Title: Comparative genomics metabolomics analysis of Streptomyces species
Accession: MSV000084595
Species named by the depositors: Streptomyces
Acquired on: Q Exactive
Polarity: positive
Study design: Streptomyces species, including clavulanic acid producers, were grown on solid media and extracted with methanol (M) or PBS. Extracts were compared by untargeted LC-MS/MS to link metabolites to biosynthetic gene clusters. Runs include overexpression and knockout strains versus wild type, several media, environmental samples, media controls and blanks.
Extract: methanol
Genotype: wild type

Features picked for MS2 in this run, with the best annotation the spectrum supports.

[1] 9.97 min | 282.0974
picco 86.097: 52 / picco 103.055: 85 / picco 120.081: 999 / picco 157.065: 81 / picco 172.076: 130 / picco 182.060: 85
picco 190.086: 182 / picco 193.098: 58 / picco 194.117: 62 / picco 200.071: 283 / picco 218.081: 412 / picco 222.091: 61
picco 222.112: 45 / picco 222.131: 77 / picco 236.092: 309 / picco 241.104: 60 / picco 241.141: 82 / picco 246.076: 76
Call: C13H16NO6+; most likely C13H15NO6 as [M+H]+. No structure assigned. (p = 0.97).
Candidates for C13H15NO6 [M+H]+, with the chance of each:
- O=C(O)CC(O)C(=O)NC(Cc1ccccc1)C(=O)O (in silico): 15%
- O=C(CC(O)C(=O)O)NC(Cc1ccccc1)C(=O)O (in silico): 7%
- none of these: 78%
Peak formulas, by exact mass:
- 86.097: C5H12N+
- 103.055: C8H7+
- 120.081: C8H10N+
- 157.065: C11H9O+
- 172.076: C11H10NO+
- 182.060: C12H8NO+
- 190.086: C11H12NO2+ loss of C2H4O4
- 194.117: C11H16NO2+ loss of C2O4
- 200.071: C12H10NO2+ loss of CH6O4
- 218.081: C12H12NO3+ loss of CH2O2 + H2O
- 236.092: C12H14NO4+ loss of CH2O2
- 246.076: C13H12NO4+ loss of 2 H2O

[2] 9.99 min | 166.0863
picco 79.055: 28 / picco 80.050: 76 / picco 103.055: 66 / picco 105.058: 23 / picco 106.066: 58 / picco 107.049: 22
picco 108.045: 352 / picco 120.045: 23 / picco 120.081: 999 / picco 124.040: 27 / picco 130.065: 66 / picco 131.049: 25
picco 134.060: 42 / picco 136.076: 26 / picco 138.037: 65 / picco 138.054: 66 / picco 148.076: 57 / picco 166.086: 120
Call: C9H12NO2+; most likely C9H11NO2 as [M+H]+. No structure assigned. (p = 0.96).
Candidates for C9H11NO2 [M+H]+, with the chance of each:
- Phenylalanine, NC(Cc1ccccc1)C(=O)O: 33%
- none of these: 67%
Peak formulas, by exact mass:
- 80.050: C5H6N+ loss of C4H6O2
- 103.055: C8H7+ loss of CH5NO2
- 106.066: C7H8N+ loss of C2H4O2
- 108.045: C6H6NO+ loss of C3H6O
- 120.081: C8H10N+ loss of CH2O2
- 130.065: C9H8N+ loss of 2 H2O
- 134.060: C8H8NO+ loss of CH4O
- 138.054: C7H8NO2+ loss of C2H4
- 148.076: C9H10NO+ loss of H2O
- 166.086: C9H12NO2+ precursor

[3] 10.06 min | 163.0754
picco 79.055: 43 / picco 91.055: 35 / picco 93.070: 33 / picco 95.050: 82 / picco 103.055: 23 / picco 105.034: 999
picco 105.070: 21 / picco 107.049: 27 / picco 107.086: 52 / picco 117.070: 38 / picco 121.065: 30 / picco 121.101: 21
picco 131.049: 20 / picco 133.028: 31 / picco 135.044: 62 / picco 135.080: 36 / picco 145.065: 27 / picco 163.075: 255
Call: The ion is C10H11O2+. (p = 1.00).
Peak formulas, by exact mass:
- 79.055: C6H7+ loss of C4H4O2
- 95.050: C6H7O+ loss of C4H4O
- 105.034: C7H5O+ loss of C3H6O
- 107.086: C8H11+ loss of C2O2
- 135.044: C8H7O2+ loss of C2H4
- 163.075: C10H11O2+ precursor

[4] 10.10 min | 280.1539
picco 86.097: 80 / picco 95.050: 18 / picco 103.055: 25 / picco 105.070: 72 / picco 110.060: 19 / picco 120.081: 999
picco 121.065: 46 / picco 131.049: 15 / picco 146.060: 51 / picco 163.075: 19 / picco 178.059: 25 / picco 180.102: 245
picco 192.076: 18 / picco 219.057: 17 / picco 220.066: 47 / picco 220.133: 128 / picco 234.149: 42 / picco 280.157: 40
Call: The ion is C15H22NO4+. (p = 1.00).
Peak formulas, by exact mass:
- 86.097: C5H12N+
- 105.070: C8H9+
- 120.081: C8H10N+
- 121.065: C8H9O+
- 146.060: C9H8NO+
- 180.102: C10H14NO2+
- 220.133: C13H18NO2+ loss of C2H4O2
- 234.149: C14H20NO2+ loss of CH2O2
- 280.157: C15H22NO4+ precursor

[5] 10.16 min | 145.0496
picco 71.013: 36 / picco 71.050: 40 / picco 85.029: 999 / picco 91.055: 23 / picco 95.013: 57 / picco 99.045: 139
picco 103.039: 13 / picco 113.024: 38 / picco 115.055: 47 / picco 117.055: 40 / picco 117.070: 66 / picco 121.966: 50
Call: The ion is C6H9O4+. (p = 1.00).
Peak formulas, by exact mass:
- 85.029: C4H5O2+ loss of C2H4O2
- 95.013: C5H3O2+ loss of CH6O2
- 99.045: C5H7O2+ loss of CH2O2
- 117.055: C5H9O3+ loss of CO

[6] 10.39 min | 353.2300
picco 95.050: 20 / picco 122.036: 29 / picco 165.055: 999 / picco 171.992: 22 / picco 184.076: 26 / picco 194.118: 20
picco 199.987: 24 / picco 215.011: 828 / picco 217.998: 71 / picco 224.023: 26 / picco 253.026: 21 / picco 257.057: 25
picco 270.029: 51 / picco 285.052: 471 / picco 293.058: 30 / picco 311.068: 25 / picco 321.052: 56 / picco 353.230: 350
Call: Unknown.

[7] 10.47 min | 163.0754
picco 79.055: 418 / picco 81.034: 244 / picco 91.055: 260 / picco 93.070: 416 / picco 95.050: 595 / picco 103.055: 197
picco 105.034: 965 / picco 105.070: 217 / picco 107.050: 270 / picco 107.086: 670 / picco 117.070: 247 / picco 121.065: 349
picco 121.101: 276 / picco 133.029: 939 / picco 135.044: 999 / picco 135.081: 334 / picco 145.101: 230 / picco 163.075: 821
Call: The ion is C10H11O2+. (p = 1.00).
Peak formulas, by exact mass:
- 79.055: C6H7+ loss of C4H4O2
- 81.034: C5H5O+ loss of C5H6O
- 91.055: C7H7+ loss of C3H4O2
- 93.070: C7H9+ loss of C3H2O2
- 95.050: C6H7O+ loss of C4H4O
- 103.055: C8H7+ loss of C2H4O2
- 105.034: C7H5O+ loss of C3H6O
- 105.070: C8H9+ loss of C2H2O2
- 107.050: C7H7O+ loss of C3H4O
- 107.086: C8H11+ loss of C2O2
- 117.070: C9H9+ loss of CH2O2
- 121.065: C8H9O+ loss of C2H2O
- 133.029: C8H5O2+ loss of C2H6
- 135.044: C8H7O2+ loss of C2H4
- 135.081: C9H11O+ loss of CO
- 163.075: C10H11O2+ precursor

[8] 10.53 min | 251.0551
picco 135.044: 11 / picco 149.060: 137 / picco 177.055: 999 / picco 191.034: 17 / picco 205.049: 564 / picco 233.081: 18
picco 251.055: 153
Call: C12H11O6+; most likely C12H10O6 as [M+H]+. No structure assigned. (p = 0.90).
Candidates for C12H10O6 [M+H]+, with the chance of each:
- (8-hydroxy-6-methoxy-1-oxoisochromen-3-yl)methyl formate, COc1cc(O)c2c(=O)oc(COC=O)cc2c1: 16%
- 7-ethyl-3,5,6,8-tetrahydroxynaphthalene-1,2-dione, CCc1c(O)c(O)c2c(c1O)C(=O)C(=O)C(O)=C2: 6%
- 2-(8-hydroxy-6-methoxy-1-oxo-1H-isochromen-3-yl)acetic acid, COc1cc(O)c2c(=O)oc(CC(=O)O)cc2c1: 4%
- none of these: 74%
Peak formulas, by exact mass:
- 149.060: C9H9O2+
- 177.055: C10H9O3+ loss of C2H2O3
- 205.049: C11H9O4+ loss of CH2O2
- 251.055: C12H11O6+ precursor

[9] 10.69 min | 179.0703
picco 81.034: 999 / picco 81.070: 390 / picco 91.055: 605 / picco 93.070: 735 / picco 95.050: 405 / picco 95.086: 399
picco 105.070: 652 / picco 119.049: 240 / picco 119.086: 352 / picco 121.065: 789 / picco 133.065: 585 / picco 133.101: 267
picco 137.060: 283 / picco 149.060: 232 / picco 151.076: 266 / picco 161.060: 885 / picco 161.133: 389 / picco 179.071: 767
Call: C10H11O3+; most likely C10H10O3 as [M+H]+. No structure assigned. (p = 0.72).
Candidates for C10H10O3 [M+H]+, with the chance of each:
- Furfuryl alcohol, 5-furfuryl-, OCc1ccc(Cc2ccco2)o1: 24%
- Difurfuryl ether, c1coc(COCc2ccco2)c1: 10%
- C#CCCC(=O)OCc1ccco1 (in silico): 3%
- none of these: 63%
Peak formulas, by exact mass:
- 81.034: C5H5O+ loss of C5H6O2
- 81.070: C6H9+ loss of C4H2O3
- 91.055: C7H7+ loss of C3H4O3
- 93.070: C7H9+ loss of C3H2O3
- 95.050: C6H7O+ loss of C4H4O2
- 95.086: C7H11+ loss of C3O3
- 105.070: C8H9+ loss of C2H2O3
- 119.049: C8H7O+ loss of C2H4O2
- 121.065: C8H9O+ loss of C2H2O2
- 133.065: C9H9O+ loss of CH2O2
- 137.060: C8H9O2+ loss of C2H2O
- 149.060: C9H9O2+ loss of CH2O
- 151.076: C9H11O2+ loss of CO
- 161.060: C10H9O2+ loss of H2O
- 179.071: C10H11O3+ precursor

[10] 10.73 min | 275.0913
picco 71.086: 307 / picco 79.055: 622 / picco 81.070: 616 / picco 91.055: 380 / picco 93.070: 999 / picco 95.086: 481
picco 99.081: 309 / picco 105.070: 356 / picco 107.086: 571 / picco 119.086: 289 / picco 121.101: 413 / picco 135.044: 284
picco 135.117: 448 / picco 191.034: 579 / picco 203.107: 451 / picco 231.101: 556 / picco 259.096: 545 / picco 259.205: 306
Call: Tentative composition C15H15O5+. (p = 0.85).
Peak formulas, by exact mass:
- 79.055: C6H7+
- 81.070: C6H9+
- 91.055: C7H7+
- 93.070: C7H9+
- 95.086: C7H11+
- 105.070: C8H9+
- 107.086: C8H11+
- 119.086: C9H11+
- 135.044: C8H7O2+
- 191.034: C10H7O4+ loss of C5H8O
- 203.107: C13H15O2+ loss of C2O3
- 231.101: C14H15O3+ loss of CO2

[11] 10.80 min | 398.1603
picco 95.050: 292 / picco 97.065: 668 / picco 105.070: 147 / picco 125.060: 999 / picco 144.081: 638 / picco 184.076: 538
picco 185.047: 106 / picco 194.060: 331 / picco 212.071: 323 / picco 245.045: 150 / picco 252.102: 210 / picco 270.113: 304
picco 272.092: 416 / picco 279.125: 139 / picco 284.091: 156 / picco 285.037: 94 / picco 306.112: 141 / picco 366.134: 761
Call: Formula only (level 4): C22H23NO6, [M+H]+.
Peak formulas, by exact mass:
- 95.050: C6H7O+
- 97.065: C6H9O+
- 105.070: C8H9+
- 125.060: C7H9O2+
- 144.081: C10H10N+
- 184.076: C12H10NO+
- 185.047: C11H7NO2+•
- 194.060: C13H8NO+
- 212.071: C13H10NO2+
- 245.045: C13H9O5+
- 252.102: C16H14NO2+
- 270.113: C16H16NO3+
- 272.092: C15H14NO4+
- 279.125: C18H17NO2+•
- 306.112: C19H16NO3+ loss of C3H8O3
- 366.134: C21H20NO5+ loss of CH4O

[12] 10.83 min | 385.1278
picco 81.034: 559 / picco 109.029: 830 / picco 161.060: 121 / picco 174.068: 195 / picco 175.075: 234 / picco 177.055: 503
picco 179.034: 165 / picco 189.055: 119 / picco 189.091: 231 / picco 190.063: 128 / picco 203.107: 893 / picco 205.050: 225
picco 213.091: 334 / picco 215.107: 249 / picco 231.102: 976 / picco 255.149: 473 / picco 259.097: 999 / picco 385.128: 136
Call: Tentative composition C21H21O7+. (p = 0.82).
Peak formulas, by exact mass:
- 81.034: C5H5O+
- 109.029: C6H5O2+
- 161.060: C10H9O2+
- 174.068: C11H10O2+•
- 175.075: C11H11O2+
- 177.055: C10H9O3+
- 179.034: C9H7O4+
- 189.055: C11H9O3+
- 189.091: C12H13O2+
- 190.063: C11H10O3+•
- 203.107: C13H15O2+
- 205.050: C11H9O4+
- 213.091: C14H13O2+
- 215.107: C14H15O2+
- 231.102: C14H15O3+
- 259.097: C15H15O4+
- 385.128: C21H21O7+ precursor

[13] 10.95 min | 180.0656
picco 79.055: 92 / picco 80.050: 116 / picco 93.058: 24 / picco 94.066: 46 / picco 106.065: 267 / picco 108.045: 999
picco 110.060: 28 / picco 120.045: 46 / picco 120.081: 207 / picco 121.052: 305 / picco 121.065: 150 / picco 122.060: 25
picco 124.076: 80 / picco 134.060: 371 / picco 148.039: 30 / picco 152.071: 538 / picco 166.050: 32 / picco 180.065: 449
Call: The ion is C9H10NO3+. (p = 1.00).
Candidates, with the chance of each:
- alapyridaine, CC(C(=O)[O-])[n+]1cc(O)ccc1CO as [M+H-H2O]+: 4%
- 2-[2-formyl-5-(hydroxymethyl)pyrrol-1-yl]propanoic acid, CC(C(=O)O)n1c(C=O)ccc1CO as [M+H-H2O]+ (in silico): 4%
- CC1C(=O)OCc2ccc(C=O)n21 as [M+H]+: 3%
- none of these: 89%
Peak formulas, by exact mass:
- 79.055: C6H7+
- 80.050: C5H6N+
- 94.066: C6H8N+ loss of C3H2O3
- 106.065: C7H8N+ loss of C2H2O3
- 108.045: C6H6NO+ loss of C3H4O2
- 120.045: C7H6NO+ loss of C2H4O2
- 121.052: C7H7NO+•
- 121.065: C8H9O+ loss of CHNO2
- 124.076: C7H10NO+ loss of C2O2
- 134.060: C8H8NO+ loss of CH2O2
- 152.071: C8H10NO2+ loss of CO
- 180.065: C9H10NO3+ precursor

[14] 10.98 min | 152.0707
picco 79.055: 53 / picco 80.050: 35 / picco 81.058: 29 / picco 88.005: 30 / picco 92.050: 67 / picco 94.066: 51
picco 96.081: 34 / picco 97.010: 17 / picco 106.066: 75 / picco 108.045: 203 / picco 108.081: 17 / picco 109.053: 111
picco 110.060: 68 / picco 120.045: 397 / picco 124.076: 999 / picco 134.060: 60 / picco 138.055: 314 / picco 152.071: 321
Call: The ion is C8H10NO2+. (p = 1.00).
Peak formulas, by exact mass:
- 79.055: C6H7+ loss of C2H3NO2
- 92.050: C6H6N+ loss of C2H4O2
- 94.066: C6H8N+ loss of C2H2O2
- 106.066: C7H8N+ loss of CH2O2
- 108.045: C6H6NO+ loss of C2H4O
- 109.053: C6H7NO+•
- 110.060: C6H8NO+ loss of C2H2O
- 120.045: C7H6NO+ loss of CH4O
- 124.076: C7H10NO+ loss of CO
- 134.060: C8H8NO+ loss of H2O
- 138.055: C7H8NO2+ loss of CH2
- 152.071: C8H10NO2+ precursor

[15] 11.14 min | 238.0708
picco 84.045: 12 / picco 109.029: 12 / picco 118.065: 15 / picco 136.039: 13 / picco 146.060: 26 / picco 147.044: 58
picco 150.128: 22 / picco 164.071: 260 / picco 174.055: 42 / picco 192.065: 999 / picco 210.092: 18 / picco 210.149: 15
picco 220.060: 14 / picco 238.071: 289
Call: C11H12NO5+; most likely C11H11NO5 as [M+H]+. No structure assigned. (p = 0.72).
Candidates, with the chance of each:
- O=C(CN1C(=O)CCC1C(=O)O)c1ccco1 as [M+H]+: 22%
- 2-[[2-(furan-2-yl)-2-oxoethyl]amino]pentanedioic acid, O=C(O)CCC(NCC(=O)c1ccco1)C(=O)O as [M+H-H2O]+: 11%
- none of these: 67%
Peak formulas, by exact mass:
- 147.044: C9H7O2+ loss of C2H5NO3
- 164.071: C9H10NO2+ loss of C2H2O3
- 174.055: C10H8NO2+ loss of CH2O2 + H2O
- 192.065: C10H10NO3+ loss of CH2O2
- 238.071: C11H12NO5+ precursor

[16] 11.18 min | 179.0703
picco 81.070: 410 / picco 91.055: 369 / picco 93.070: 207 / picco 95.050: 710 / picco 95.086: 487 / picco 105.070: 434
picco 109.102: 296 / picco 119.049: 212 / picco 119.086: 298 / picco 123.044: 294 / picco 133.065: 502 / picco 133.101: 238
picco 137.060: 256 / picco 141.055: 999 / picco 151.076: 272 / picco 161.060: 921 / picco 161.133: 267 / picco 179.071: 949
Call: The ion is C10H11O3+. (p = 0.99).
Peak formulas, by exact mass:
- 81.070: C6H9+ loss of C4H2O3
- 91.055: C7H7+ loss of C3H4O3
- 93.070: C7H9+ loss of C3H2O3
- 95.050: C6H7O+ loss of C4H4O2
- 95.086: C7H11+ loss of C3O3
- 105.070: C8H9+ loss of C2H2O3
- 119.049: C8H7O+ loss of C2H4O2
- 123.044: C7H7O2+ loss of C3H4O
- 133.065: C9H9O+ loss of CH2O2
- 137.060: C8H9O2+ loss of C2H2O
- 141.055: C7H9O3+ loss of C3H2
- 151.076: C9H11O2+ loss of CO
- 161.060: C10H9O2+ loss of H2O
- 179.071: C10H11O3+ precursor

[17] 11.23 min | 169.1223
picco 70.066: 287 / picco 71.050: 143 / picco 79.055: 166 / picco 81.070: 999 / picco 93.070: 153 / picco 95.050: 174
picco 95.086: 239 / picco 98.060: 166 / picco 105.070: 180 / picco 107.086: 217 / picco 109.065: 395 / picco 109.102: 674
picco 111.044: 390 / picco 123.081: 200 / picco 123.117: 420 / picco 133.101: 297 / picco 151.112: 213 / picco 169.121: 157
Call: The ion is best explained as C10H17O2+.
Peak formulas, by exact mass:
- 71.050: C4H7O+ loss of C6H10O
- 79.055: C6H7+ loss of C4H10O2
- 81.070: C6H9+ loss of C4H8O2
- 93.070: C7H9+ loss of C3H8O2
- 95.050: C6H7O+ loss of C4H10O
- 95.086: C7H11+ loss of C3H6O2
- 105.070: C8H9+ loss of C2H8O2
- 107.086: C8H11+ loss of C2H6O2
- 109.065: C7H9O+ loss of C3H8O
- 109.102: C8H13+ loss of C2H4O2
- 111.044: C6H7O2+ loss of C4H10
- 123.081: C8H11O+ loss of C2H6O
- 123.117: C9H15+ loss of CH2O2
- 133.101: C10H13+ loss of 2 H2O
- 151.112: C10H15O+ loss of H2O
- 169.121: C10H17O2+ precursor

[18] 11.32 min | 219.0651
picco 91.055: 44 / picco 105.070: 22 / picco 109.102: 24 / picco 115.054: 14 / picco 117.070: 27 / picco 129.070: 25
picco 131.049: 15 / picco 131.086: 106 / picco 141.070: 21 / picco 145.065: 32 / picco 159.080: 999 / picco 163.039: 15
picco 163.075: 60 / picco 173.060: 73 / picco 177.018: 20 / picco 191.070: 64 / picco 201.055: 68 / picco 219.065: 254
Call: The ion is C12H11O4+. (p = 1.00).
Peak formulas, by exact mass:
- 91.055: C7H7+
- 131.086: C10H11+ loss of C2O4
- 163.075: C10H11O2+ loss of C2O2
- 173.060: C11H9O2+ loss of CH2O2
- 191.070: C11H11O3+ loss of CO
- 201.055: C12H9O3+ loss of H2O
- 219.065: C12H11O4+ precursor

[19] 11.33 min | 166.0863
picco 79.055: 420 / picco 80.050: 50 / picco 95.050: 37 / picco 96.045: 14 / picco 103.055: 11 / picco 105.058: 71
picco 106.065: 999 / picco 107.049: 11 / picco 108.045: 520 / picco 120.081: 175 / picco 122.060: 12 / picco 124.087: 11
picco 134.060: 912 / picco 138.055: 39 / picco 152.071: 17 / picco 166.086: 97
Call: The ion is C9H12NO2+. (p = 1.00).
Peak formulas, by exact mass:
- 79.055: C6H7+ loss of C3H5NO2
- 80.050: C5H6N+ loss of C4H6O2
- 106.065: C7H8N+ loss of C2H4O2
- 108.045: C6H6NO+ loss of C3H6O
- 120.081: C8H10N+ loss of CH2O2
- 134.060: C8H8NO+ loss of CH4O
- 166.086: C9H12NO2+ precursor

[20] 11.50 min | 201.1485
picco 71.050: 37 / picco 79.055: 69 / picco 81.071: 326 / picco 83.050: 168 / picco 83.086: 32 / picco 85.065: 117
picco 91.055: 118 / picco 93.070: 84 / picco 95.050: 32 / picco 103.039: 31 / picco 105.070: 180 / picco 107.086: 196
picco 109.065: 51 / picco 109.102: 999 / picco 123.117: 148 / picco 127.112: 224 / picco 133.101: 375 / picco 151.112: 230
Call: The ion is C11H21O3+. (p = 1.00).
Peak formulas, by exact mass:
- 79.055: C6H7+
- 81.071: C6H9+
- 83.050: C5H7O+
- 85.065: C5H9O+
- 91.055: C7H7+
- 93.070: C7H9+
- 105.070: C8H9+ loss of C3H12O3
- 107.086: C8H11+ loss of C3H10O3
- 109.065: C7H9O+ loss of C4H12O2
- 109.102: C8H13+ loss of C3H8O3
- 123.117: C9H15+ loss of C2H6O3
- 127.112: C8H15O+ loss of C3H6O2
- 133.101: C10H13+ loss of CH8O3
- 151.112: C10H15O+ loss of CH6O2

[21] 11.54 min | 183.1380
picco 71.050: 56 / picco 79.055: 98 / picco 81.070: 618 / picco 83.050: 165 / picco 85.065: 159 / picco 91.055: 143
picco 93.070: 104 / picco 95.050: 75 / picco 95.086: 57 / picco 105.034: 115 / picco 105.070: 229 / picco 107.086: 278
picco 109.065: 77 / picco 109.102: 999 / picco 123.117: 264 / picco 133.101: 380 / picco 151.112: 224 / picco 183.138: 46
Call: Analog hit: 3-hydroxy-4-decenoic acid | CCCCCC=CC(O)CC(=O)O | [M+H-H2O]+ | delta +14.0157 | +CH2. 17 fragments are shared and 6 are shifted. Ion formula C11H19O2+. Likely change: one more CH2 (methylated form or homolog). The link is tentative.
Peak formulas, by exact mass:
- 71.050: C4H7O+
- 79.055: C6H7+
- 81.070: C6H9+
- 83.050: C5H7O+
- 85.065: C5H9O+ loss of C6H10O
- 91.055: C7H7+ loss of C4H12O2
- 93.070: C7H9+ loss of C4H10O2
- 95.050: C6H7O+ loss of C5H12O
- 95.086: C7H11+ loss of C4H8O2
- 105.070: C8H9+ loss of C3H10O2
- 107.086: C8H11+ loss of C3H8O2
- 109.065: C7H9O+ loss of C4H10O
- 109.102: C8H13+ loss of C3H6O2
- 123.117: C9H15+ loss of C2H4O2
- 133.101: C10H13+ loss of CH6O2
- 151.112: C10H15O+ loss of CH4O
- 183.138: C11H19O2+ precursor

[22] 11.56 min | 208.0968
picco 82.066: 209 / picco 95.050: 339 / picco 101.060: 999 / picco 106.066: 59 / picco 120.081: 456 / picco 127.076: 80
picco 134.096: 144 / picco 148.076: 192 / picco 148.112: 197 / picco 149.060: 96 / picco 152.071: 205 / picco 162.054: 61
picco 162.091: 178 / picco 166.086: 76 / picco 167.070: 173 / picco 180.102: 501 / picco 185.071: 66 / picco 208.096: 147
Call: The ion is C11H14NO3+. (p = 0.99).
Peak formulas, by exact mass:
- 82.066: C5H8N+
- 95.050: C6H7O+
- 101.060: C5H9O2+
- 106.066: C7H8N+
- 120.081: C8H10N+ loss of C3H4O3
- 127.076: C7H11O2+ loss of C4H3NO
- 134.096: C9H12N+ loss of C2H2O3
- 148.076: C9H10NO+ loss of C2H4O2
- 149.060: C9H9O2+ loss of C2H5NO
- 152.071: C8H10NO2+ loss of C3H4O
- 162.054: C9H8NO2+ loss of C2H6O
- 162.091: C10H12NO+ loss of CH2O2
- 166.086: C9H12NO2+ loss of C2H2O
- 167.070: C9H11O3+ loss of C2H3N
- 180.102: C10H14NO2+ loss of CO
- 208.096: C11H14NO3+ precursor

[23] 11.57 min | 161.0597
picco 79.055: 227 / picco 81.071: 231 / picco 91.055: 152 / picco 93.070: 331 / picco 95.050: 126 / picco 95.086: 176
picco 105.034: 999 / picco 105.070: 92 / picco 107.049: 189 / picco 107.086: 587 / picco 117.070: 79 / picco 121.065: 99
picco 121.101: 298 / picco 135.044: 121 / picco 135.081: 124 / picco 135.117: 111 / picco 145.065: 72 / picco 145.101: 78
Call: The ion is C10H9O2+. (p = 0.98).
Peak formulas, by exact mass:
- 79.055: C6H7+ loss of C4H2O2
- 91.055: C7H7+ loss of C3H2O2
- 95.050: C6H7O+ loss of C4H2O
- 105.034: C7H5O+ loss of C3H4O
- 105.070: C8H9+ loss of C2O2
- 107.049: C7H7O+ loss of C3H2O
- 117.070: C9H9+ loss of CO2
- 135.044: C8H7O2+ loss of C2H2

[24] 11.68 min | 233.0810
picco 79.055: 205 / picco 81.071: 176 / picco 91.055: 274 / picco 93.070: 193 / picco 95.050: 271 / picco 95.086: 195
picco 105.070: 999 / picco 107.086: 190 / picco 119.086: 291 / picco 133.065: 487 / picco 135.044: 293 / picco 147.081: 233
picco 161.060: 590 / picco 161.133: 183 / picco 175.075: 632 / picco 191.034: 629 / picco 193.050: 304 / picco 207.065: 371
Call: The ion is C13H13O4+. (p = 1.00).
Peak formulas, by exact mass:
- 79.055: C6H7+
- 81.071: C6H9+
- 91.055: C7H7+
- 93.070: C7H9+
- 95.050: C6H7O+
- 105.070: C8H9+
- 119.086: C9H11+
- 133.065: C9H9O+
- 135.044: C8H7O2+ loss of C5H6O2
- 147.081: C10H11O+ loss of C3H2O3
- 161.060: C10H9O2+ loss of C3H4O2
- 175.075: C11H11O2+ loss of C2H2O2
- 191.034: C10H7O4+ loss of C3H6
- 193.050: C10H9O4+ loss of C3H4
- 207.065: C11H11O4+ loss of C2H2

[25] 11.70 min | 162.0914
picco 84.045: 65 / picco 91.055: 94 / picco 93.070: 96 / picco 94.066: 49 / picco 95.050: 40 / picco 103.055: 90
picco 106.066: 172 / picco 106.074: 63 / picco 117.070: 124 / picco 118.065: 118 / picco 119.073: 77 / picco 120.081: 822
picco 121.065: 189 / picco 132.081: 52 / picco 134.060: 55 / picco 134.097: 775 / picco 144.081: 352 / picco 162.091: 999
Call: The ion is C10H12NO+. (p = 1.00).
Peak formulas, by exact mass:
- 84.045: C4H6NO+ loss of C6H6
- 91.055: C7H7+ loss of C3H5NO
- 93.070: C7H9+ loss of C3H3NO
- 94.066: C6H8N+ loss of C4H4O
- 95.050: C6H7O+ loss of C4H5N
- 103.055: C8H7+ loss of C2H5NO
- 106.066: C7H8N+ loss of C3H4O
- 117.070: C9H9+ loss of CH3NO
- 118.065: C8H8N+ loss of C2H4O
- 120.081: C8H10N+ loss of C2H2O
- 121.065: C8H9O+ loss of C2H3N
- 132.081: C9H10N+ loss of CH2O
- 134.060: C8H8NO+ loss of C2H4
- 134.097: C9H12N+ loss of CO
- 144.081: C10H10N+ loss of H2O
- 162.091: C10H12NO+ precursor

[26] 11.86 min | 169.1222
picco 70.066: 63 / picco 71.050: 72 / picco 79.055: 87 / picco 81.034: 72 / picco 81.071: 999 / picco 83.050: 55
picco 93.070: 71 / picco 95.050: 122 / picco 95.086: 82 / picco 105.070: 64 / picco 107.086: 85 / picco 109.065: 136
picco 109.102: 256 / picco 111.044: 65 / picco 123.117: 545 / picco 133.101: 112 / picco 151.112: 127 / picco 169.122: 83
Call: The ion is C10H17O2+. (p = 1.00).
Peak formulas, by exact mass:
- 71.050: C4H7O+ loss of C6H10O
- 79.055: C6H7+ loss of C4H10O2
- 81.034: C5H5O+ loss of C5H12O
- 81.071: C6H9+ loss of C4H8O2
- 83.050: C5H7O+ loss of C5H10O
- 93.070: C7H9+ loss of C3H8O2
- 95.050: C6H7O+ loss of C4H10O
- 95.086: C7H11+ loss of C3H6O2
- 105.070: C8H9+ loss of C2H8O2
- 107.086: C8H11+ loss of C2H6O2
- 109.065: C7H9O+ loss of C3H8O
- 109.102: C8H13+ loss of C2H4O2
- 111.044: C6H7O2+ loss of C4H10
- 123.117: C9H15+ loss of CH2O2
- 133.101: C10H13+ loss of 2 H2O
- 151.112: C10H15O+ loss of H2O
- 169.122: C10H17O2+ precursor

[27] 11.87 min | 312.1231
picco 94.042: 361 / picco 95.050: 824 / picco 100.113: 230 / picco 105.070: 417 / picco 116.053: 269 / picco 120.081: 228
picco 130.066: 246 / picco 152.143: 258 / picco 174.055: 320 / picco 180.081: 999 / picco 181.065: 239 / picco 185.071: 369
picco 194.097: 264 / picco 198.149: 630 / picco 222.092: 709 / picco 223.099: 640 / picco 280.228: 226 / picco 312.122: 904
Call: Unassigned.

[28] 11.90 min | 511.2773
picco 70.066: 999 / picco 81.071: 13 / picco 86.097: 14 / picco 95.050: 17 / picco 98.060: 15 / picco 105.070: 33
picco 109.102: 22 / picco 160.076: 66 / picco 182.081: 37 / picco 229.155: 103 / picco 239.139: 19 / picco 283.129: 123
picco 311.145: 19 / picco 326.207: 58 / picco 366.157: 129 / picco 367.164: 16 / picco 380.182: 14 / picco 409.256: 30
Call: C24H39N4O8+; most likely C24H38N4O8 as [M+H]+. No structure assigned. (p = 0.92).
Peak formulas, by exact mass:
- 70.066: C4H8N+
- 160.076: C10H10NO+
- 229.155: C11H21N2O3+
- 283.129: C13H19N2O5+
- 326.207: C16H28N3O4+
- 366.157: C21H22N2O4+•

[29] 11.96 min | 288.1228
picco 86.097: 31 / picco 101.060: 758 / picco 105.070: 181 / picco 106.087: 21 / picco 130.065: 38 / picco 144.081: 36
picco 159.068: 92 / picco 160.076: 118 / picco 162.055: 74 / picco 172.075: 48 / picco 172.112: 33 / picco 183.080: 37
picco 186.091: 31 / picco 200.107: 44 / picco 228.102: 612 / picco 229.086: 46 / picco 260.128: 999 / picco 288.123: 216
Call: The ion is C16H18NO4+. (p = 0.99).
Peak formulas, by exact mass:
- 101.060: C5H9O2+
- 105.070: C8H9+
- 160.076: C10H10NO+
- 162.055: C9H8NO2+
- 172.075: C11H10NO+
- 200.107: C13H14NO+ loss of C3H4O3
- 228.102: C14H14NO2+ loss of C2H4O2
- 229.086: C14H13O3+ loss of C2H5NO
- 260.128: C15H18NO3+ loss of CO
- 288.123: C16H18NO4+ precursor
